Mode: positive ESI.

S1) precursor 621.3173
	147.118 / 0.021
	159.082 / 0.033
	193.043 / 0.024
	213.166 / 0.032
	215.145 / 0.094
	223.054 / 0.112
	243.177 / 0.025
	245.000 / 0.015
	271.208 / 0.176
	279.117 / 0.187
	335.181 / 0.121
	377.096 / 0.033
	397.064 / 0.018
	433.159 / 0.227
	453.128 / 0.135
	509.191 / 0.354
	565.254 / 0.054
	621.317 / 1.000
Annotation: Main product ions: 509.191 C25H35O7P2+, 433.159 C19H31O7P2+, 271.208 C19H27O+. Ion C33H51O7P2+, likely [M+H]+ of C33H50O7P2; structure open. It comes off at 2546 s.
Chance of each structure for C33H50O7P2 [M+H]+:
CC(C)(C)c1ccc(OP2OCC3(CO2)COP(=O)(Oc2ccc(C(C)(C)C)cc2C(C)(C)C)OC3)c(C(C)(C)C)c1, p=0.30
CC(C)(C)c1ccc(OP2(=O)OCC3(CO2)COP(=O)(c2ccc(C(C)(C)C)cc2C(C)(C)C)OC3)c(C(C)(C)C)c1 (in silico), p=0.04
other, p=0.66

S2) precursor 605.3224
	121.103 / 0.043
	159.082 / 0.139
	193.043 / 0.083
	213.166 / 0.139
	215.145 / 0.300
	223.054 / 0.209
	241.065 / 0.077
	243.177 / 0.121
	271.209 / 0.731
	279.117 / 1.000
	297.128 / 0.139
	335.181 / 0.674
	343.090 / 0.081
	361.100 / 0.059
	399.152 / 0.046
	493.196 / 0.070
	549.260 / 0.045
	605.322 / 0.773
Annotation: Main product ions: 271.209 C19H27O+, 215.145 C15H19O+, 159.082 C11H11O+. Bis (2,4-di-tert-butylphenyl) pentaerythritol diphosphite, CC(C)(C)c1ccc(OP2OCC3(CO2)COP(Oc2ccc(C(C)(C)C)cc2C(C)(C)C)OC3)c(C(C)(C)C)c1 or a close isomer (C33H50O6P2, [M+H]+). It comes off at 2565 s.
Chance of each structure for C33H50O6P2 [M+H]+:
Bis (2,4-di-tert-butylphenyl) pentaerythritol diphosphite, CC(C)(C)c1ccc(OP2OCC3(CO2)COP(Oc2ccc(C(C)(C)C)cc2C(C)(C)C)OC3)c(C(C)(C)C)c1, p=0.41
other, p=0.59

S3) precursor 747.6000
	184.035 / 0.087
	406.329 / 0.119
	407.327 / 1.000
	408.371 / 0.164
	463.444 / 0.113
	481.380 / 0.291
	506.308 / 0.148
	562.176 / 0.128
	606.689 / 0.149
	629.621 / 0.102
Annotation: No annotation. It comes off at 2590 s.

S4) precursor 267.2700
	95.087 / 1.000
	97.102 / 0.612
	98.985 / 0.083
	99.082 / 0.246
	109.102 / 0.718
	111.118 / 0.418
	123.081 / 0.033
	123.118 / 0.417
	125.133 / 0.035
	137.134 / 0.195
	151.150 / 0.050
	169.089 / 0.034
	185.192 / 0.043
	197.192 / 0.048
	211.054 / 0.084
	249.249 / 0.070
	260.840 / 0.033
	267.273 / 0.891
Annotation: Main product ions: 109.102 C8H13+, 95.087 C7H11+. The ion is C18H35O+. It comes off at 2594 s.

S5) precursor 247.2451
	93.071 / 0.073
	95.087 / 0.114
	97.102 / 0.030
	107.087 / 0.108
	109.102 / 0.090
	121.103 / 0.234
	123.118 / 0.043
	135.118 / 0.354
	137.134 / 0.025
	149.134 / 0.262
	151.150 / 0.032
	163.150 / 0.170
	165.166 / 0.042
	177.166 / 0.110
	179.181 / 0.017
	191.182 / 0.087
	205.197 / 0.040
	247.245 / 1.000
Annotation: Fragments: 177.166 C13H21+, 163.150 C12H19+, 149.134 C11H17+, 135.118 C10H15+, 121.103 C9H13+, 95.087 C7H11+. The ion is C18H31+. It comes off at 2602 s.

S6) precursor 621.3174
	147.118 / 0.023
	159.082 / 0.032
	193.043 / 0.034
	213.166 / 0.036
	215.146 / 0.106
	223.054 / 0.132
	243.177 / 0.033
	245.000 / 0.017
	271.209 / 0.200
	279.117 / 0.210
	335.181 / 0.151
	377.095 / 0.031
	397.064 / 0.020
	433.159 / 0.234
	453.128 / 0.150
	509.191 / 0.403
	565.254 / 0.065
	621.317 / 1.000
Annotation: Ion C33H51O7P2+, likely [M+H]+ of C33H50O7P2; structure open. It comes off at 2613 s.
Chance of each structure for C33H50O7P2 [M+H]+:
CC(C)(C)c1ccc(OP2OCC3(CO2)COP(=O)(Oc2ccc(C(C)(C)C)cc2C(C)(C)C)OC3)c(C(C)(C)C)c1, p=0.30
CC(C)(C)c1ccc(OP2(=O)OCC3(CO2)COP(=O)(c2ccc(C(C)(C)C)cc2C(C)(C)C)OC3)c(C(C)(C)C)c1 (in silico), p=0.04
other, p=0.66

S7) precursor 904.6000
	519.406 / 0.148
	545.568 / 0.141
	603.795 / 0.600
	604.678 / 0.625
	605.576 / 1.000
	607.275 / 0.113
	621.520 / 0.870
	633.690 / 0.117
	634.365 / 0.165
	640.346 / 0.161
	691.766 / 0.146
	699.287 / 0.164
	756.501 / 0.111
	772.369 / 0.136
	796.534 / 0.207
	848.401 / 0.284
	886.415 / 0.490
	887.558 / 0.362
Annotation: No annotation. It comes off at 2620 s.

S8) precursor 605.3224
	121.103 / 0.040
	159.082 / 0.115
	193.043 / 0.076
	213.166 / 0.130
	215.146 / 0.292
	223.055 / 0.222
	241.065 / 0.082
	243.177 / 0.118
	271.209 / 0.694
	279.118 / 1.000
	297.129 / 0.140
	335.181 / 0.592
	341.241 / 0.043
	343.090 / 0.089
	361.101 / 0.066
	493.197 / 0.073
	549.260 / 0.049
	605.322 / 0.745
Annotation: Assigned ions: 271.209 C19H27O+, 215.146 C15H19O+. Bis (2,4-di-tert-butylphenyl) pentaerythritol diphosphite, CC(C)(C)c1ccc(OP2OCC3(CO2)COP(Oc2ccc(C(C)(C)C)cc2C(C)(C)C)OC3)c(C(C)(C)C)c1 or a close isomer (C33H50O6P2, [M+H]+). It comes off at 2627 s.
Chance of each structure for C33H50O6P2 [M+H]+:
Bis (2,4-di-tert-butylphenyl) pentaerythritol diphosphite, CC(C)(C)c1ccc(OP2OCC3(CO2)COP(Oc2ccc(C(C)(C)C)cc2C(C)(C)C)OC3)c(C(C)(C)C)c1, p=0.41
other, p=0.59

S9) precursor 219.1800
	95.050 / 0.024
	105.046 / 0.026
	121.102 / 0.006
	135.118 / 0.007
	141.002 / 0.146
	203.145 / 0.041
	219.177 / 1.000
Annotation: Unassigned. It comes off at 2659 s.

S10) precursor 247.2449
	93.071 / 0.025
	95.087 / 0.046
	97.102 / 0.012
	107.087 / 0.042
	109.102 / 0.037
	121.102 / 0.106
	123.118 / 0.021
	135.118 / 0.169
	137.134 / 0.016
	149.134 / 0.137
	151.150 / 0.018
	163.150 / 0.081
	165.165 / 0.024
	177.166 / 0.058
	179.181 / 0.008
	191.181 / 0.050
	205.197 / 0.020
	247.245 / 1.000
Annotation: Fragments: 191.181 C14H23+, 177.166 C13H21+, 163.150 C12H19+, 149.134 C11H17+, 135.118 C10H15+, 121.102 C9H13+. The ion is C18H31+. It comes off at 2668 s.

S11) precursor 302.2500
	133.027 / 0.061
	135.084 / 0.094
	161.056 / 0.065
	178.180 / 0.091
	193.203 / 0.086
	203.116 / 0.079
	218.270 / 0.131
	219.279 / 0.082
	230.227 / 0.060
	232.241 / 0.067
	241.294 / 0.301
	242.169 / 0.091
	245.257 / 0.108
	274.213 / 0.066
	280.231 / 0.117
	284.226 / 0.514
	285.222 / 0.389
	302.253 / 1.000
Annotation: Not annotated. It comes off at 2676 s.

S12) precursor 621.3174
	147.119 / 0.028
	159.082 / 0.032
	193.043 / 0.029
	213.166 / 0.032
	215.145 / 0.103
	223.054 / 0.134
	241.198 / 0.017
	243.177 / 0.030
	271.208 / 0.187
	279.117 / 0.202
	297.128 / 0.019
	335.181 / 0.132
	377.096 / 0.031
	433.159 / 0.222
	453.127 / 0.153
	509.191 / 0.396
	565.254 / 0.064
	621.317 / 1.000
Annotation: Ion C33H51O7P2+, likely [M+H]+ of C33H50O7P2; structure open. It comes off at 2677 s.
Chance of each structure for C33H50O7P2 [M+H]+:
CC(C)(C)c1ccc(OP2OCC3(CO2)COP(=O)(Oc2ccc(C(C)(C)C)cc2C(C)(C)C)OC3)c(C(C)(C)C)c1, p=0.30
CC(C)(C)c1ccc(OP2(=O)OCC3(CO2)COP(=O)(c2ccc(C(C)(C)C)cc2C(C)(C)C)OC3)c(C(C)(C)C)c1 (in silico), p=0.04
other, p=0.66

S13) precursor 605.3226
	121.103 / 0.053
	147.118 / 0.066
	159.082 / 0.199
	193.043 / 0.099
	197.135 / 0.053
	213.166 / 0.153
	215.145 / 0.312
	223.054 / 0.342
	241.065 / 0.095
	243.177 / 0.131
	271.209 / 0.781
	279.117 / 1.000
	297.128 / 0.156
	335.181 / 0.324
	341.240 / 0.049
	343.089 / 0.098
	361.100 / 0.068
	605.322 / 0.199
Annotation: Assigned ions: 271.209 C19H27O+, 215.145 C15H19O+, 159.082 C11H11O+. Bis (2,4-di-tert-butylphenyl) pentaerythritol diphosphite, CC(C)(C)c1ccc(OP2OCC3(CO2)COP(Oc2ccc(C(C)(C)C)cc2C(C)(C)C)OC3)c(C(C)(C)C)c1 or a close isomer (C33H50O6P2, [M+H]+). It comes off at 2692 s.
Chance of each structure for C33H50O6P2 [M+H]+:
Bis (2,4-di-tert-butylphenyl) pentaerythritol diphosphite, CC(C)(C)c1ccc(OP2OCC3(CO2)COP(Oc2ccc(C(C)(C)C)cc2C(C)(C)C)OC3)c(C(C)(C)C)c1, p=0.41
other, p=0.59

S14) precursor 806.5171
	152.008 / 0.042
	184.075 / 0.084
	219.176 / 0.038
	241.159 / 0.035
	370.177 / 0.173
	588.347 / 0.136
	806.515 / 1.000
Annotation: Unknown. It comes off at 2722 s.

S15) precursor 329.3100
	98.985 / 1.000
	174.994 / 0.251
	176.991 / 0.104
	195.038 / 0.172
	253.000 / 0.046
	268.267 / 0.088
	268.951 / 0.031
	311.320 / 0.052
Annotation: No confident match or formula. It comes off at 2727 s.

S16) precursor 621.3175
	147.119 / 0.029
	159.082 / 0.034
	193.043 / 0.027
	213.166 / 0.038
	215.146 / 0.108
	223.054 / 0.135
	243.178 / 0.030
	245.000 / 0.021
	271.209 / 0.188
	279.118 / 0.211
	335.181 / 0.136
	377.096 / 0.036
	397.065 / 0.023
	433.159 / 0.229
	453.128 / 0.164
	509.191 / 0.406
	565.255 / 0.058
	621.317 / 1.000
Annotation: Ion C33H51O7P2+, likely [M+H]+ of C33H50O7P2; structure open. It comes off at 2741 s.
Chance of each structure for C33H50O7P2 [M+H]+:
CC(C)(C)c1ccc(OP2OCC3(CO2)COP(=O)(Oc2ccc(C(C)(C)C)cc2C(C)(C)C)OC3)c(C(C)(C)C)c1, p=0.30
CC(C)(C)c1ccc(OP2(=O)OCC3(CO2)COP(=O)(c2ccc(C(C)(C)C)cc2C(C)(C)C)OC3)c(C(C)(C)C)c1 (in silico), p=0.04
other, p=0.66

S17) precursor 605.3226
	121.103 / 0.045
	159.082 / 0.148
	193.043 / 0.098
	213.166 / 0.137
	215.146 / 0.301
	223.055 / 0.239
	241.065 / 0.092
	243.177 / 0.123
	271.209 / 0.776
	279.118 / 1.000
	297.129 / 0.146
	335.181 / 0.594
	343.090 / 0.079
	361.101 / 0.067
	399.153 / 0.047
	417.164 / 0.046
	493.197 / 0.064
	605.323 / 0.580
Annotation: Bis (2,4-di-tert-butylphenyl) pentaerythritol diphosphite, CC(C)(C)c1ccc(OP2OCC3(CO2)COP(Oc2ccc(C(C)(C)C)cc2C(C)(C)C)OC3)c(C(C)(C)C)c1 or a close isomer (C33H50O6P2, [M+H]+). It comes off at 2753 s.
Chance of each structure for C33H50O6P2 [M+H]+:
Bis (2,4-di-tert-butylphenyl) pentaerythritol diphosphite, CC(C)(C)c1ccc(OP2OCC3(CO2)COP(Oc2ccc(C(C)(C)C)cc2C(C)(C)C)OC3)c(C(C)(C)C)c1, p=0.41
other, p=0.59

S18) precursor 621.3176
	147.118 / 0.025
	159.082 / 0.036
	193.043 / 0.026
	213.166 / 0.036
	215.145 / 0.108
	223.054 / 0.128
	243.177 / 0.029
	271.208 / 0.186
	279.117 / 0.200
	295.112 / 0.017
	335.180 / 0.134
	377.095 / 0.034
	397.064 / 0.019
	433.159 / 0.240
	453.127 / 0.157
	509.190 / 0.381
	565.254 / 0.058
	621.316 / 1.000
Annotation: Ion C33H51O7P2+, likely [M+H]+ of C33H50O7P2; structure open. It comes off at 2806 s.
Chance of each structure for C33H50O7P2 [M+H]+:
CC(C)(C)c1ccc(OP2OCC3(CO2)COP(=O)(Oc2ccc(C(C)(C)C)cc2C(C)(C)C)OC3)c(C(C)(C)C)c1, p=0.30
CC(C)(C)c1ccc(OP2(=O)OCC3(CO2)COP(=O)(c2ccc(C(C)(C)C)cc2C(C)(C)C)OC3)c(C(C)(C)C)c1 (in silico), p=0.04
other, p=0.66

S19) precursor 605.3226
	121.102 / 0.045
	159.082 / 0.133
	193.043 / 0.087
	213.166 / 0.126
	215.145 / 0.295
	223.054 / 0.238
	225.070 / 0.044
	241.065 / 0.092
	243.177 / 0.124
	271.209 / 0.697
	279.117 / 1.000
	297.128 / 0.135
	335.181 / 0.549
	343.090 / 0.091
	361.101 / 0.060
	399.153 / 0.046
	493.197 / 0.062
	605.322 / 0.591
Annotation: Bis (2,4-di-tert-butylphenyl) pentaerythritol diphosphite, CC(C)(C)c1ccc(OP2OCC3(CO2)COP(Oc2ccc(C(C)(C)C)cc2C(C)(C)C)OC3)c(C(C)(C)C)c1 or a close isomer (C33H50O6P2, [M+H]+). Class: Benzene and substituted derivatives. It comes off at 2818 s.
Chance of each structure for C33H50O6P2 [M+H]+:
Bis (2,4-di-tert-butylphenyl) pentaerythritol diphosphite, CC(C)(C)c1ccc(OP2OCC3(CO2)COP(Oc2ccc(C(C)(C)C)cc2C(C)(C)C)OC3)c(C(C)(C)C)c1, p=0.41
other, p=0.59

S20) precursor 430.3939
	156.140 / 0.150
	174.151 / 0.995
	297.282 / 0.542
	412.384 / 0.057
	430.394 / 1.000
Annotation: Peaks explained: 297.282 C19H37O2+, 174.151 C9H20NO2+. Ion C25H52NO4+, likely [M+H]+ of C25H51NO4; structure open. Class: Fatty Acyls. It comes off at 2842 s.
Chance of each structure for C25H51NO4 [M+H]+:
CCCCCCCCCCCCCCCC(=O)OC(C)CN(CC(C)O)CC(C)O (in silico), p=0.17
other, p=0.83

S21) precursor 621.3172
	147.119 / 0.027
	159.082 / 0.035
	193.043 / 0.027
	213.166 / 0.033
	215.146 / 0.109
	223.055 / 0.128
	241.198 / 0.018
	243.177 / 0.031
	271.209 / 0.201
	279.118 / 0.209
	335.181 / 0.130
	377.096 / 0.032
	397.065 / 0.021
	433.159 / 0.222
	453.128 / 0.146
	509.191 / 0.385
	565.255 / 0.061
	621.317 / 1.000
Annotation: Peaks explained: 509.191 C25H35O7P2+, 433.159 C19H31O7P2+. Ion C33H51O7P2+, likely [M+H]+ of C33H50O7P2; structure open. It comes off at 2869 s.
Chance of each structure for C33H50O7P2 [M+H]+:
CC(C)(C)c1ccc(OP2OCC3(CO2)COP(=O)(Oc2ccc(C(C)(C)C)cc2C(C)(C)C)OC3)c(C(C)(C)C)c1, p=0.30
CC(C)(C)c1ccc(OP2(=O)OCC3(CO2)COP(=O)(c2ccc(C(C)(C)C)cc2C(C)(C)C)OC3)c(C(C)(C)C)c1 (in silico), p=0.04
other, p=0.66

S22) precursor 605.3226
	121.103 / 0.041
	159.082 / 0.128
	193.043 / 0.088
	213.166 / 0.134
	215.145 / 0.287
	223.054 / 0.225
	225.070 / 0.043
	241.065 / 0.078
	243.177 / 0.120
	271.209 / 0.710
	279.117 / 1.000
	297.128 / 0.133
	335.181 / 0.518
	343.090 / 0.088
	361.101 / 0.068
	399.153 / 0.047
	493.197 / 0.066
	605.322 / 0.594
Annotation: Fragments: 343.090 C15H21O5P2+, 271.209 C19H27O+, 243.177 C17H23O+, 215.145 C15H19O+, 213.166 C16H21+, 159.082 C11H11O+. Bis (2,4-di-tert-butylphenyl) pentaerythritol diphosphite, CC(C)(C)c1ccc(OP2OCC3(CO2)COP(Oc2ccc(C(C)(C)C)cc2C(C)(C)C)OC3)c(C(C)(C)C)c1 or a close isomer (C33H50O6P2, [M+H]+). It comes off at 2880 s.
Chance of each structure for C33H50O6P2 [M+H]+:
Bis (2,4-di-tert-butylphenyl) pentaerythritol diphosphite, CC(C)(C)c1ccc(OP2OCC3(CO2)COP(Oc2ccc(C(C)(C)C)cc2C(C)(C)C)OC3)c(C(C)(C)C)c1, p=0.41
other, p=0.59

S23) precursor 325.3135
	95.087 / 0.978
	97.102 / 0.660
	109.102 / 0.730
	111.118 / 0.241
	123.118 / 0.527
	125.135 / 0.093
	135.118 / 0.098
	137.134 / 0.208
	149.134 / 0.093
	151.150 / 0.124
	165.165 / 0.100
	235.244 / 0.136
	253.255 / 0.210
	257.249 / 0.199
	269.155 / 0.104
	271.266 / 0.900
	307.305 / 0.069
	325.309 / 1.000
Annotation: The ion is C21H41O2+. It comes off at 2899 s.
Chance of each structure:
cyclobutyl heptadecanoate, CCCCCCCCCCCCCCCCC(=O)OC1CCC1 as [M+H]+, p=0.18
CCCCCCCCCCCCCCCCC(=O)OC(C)C(C)O as [M+H-H2O]+, p=0.03
other, p=0.79

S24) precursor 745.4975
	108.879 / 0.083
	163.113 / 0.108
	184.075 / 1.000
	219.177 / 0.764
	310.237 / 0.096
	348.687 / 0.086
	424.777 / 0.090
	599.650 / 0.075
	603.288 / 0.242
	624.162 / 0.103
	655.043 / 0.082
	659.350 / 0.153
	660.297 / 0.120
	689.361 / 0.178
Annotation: Unassigned. It comes off at 2901 s.

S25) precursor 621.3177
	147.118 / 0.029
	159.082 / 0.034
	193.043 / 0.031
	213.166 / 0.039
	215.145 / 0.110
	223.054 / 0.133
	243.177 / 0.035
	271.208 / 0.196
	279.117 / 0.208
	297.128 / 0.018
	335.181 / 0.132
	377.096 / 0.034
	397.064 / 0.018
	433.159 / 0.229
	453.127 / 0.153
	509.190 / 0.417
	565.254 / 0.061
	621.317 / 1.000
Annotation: Main product ions: 509.190 C25H35O7P2+, 433.159 C19H31O7P2+, 271.208 C19H27O+. Ion C33H51O7P2+, likely [M+H]+ of C33H50O7P2; structure open. It comes off at 2931 s.
Chance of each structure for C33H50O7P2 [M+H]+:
CC(C)(C)c1ccc(OP2OCC3(CO2)COP(=O)(Oc2ccc(C(C)(C)C)cc2C(C)(C)C)OC3)c(C(C)(C)C)c1, p=0.30
CC(C)(C)c1ccc(OP2(=O)OCC3(CO2)COP(=O)(c2ccc(C(C)(C)C)cc2C(C)(C)C)OC3)c(C(C)(C)C)c1 (in silico), p=0.04
other, p=0.66

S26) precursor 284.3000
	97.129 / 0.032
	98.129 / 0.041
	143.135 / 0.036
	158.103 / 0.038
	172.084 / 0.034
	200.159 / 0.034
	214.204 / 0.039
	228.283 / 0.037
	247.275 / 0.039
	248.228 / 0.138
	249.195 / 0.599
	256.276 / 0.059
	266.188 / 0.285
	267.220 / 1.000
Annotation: No annotation. It comes off at 2933 s.

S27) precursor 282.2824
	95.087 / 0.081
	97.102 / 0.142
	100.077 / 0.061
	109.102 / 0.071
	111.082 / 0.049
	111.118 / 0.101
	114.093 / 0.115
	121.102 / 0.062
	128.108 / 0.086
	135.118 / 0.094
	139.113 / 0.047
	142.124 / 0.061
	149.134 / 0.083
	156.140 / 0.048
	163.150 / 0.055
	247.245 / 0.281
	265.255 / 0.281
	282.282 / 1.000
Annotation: The ion is C18H36NO+. Class: Fatty Acyls. It comes off at 2941 s.

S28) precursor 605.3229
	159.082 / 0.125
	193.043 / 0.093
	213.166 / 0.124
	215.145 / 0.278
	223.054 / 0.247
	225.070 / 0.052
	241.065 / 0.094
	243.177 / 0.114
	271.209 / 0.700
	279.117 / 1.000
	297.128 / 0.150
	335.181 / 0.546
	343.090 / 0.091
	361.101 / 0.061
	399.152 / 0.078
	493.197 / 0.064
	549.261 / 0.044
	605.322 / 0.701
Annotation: Fragment formulas: 271.209 C19H27O+, 215.145 C15H19O+, 159.082 C11H11O+. Bis (2,4-di-tert-butylphenyl) pentaerythritol diphosphite, CC(C)(C)c1ccc(OP2OCC3(CO2)COP(Oc2ccc(C(C)(C)C)cc2C(C)(C)C)OC3)c(C(C)(C)C)c1 or a close isomer (C33H50O6P2, [M+H]+). It comes off at 2942 s.
Chance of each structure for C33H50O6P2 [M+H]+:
Bis (2,4-di-tert-butylphenyl) pentaerythritol diphosphite, CC(C)(C)c1ccc(OP2OCC3(CO2)COP(Oc2ccc(C(C)(C)C)cc2C(C)(C)C)OC3)c(C(C)(C)C)c1, p=0.41
other, p=0.59

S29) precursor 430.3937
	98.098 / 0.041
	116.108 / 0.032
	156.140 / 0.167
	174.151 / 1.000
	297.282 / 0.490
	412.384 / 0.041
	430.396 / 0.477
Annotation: Ion C25H52NO4+, likely [M+H]+ of C25H51NO4; structure open. It comes off at 2953 s.
Chance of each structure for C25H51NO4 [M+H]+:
CCCCCCCCCCCCCCCC(=O)OC(C)CN(CC(C)O)CC(C)O (in silico), p=0.17
other, p=0.83

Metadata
Sample origin: Mus musculus
Acquired on: LTQ Orbitrap Velos
Preparation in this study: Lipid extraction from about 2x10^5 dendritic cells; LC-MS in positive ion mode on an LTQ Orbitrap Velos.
This injection: treatment: West Nile virus wild type (WNV-NY); method: lipidomics, positive mode, LTQ Orbitrap Velos; time: 12 h; material: dendritic cells
Data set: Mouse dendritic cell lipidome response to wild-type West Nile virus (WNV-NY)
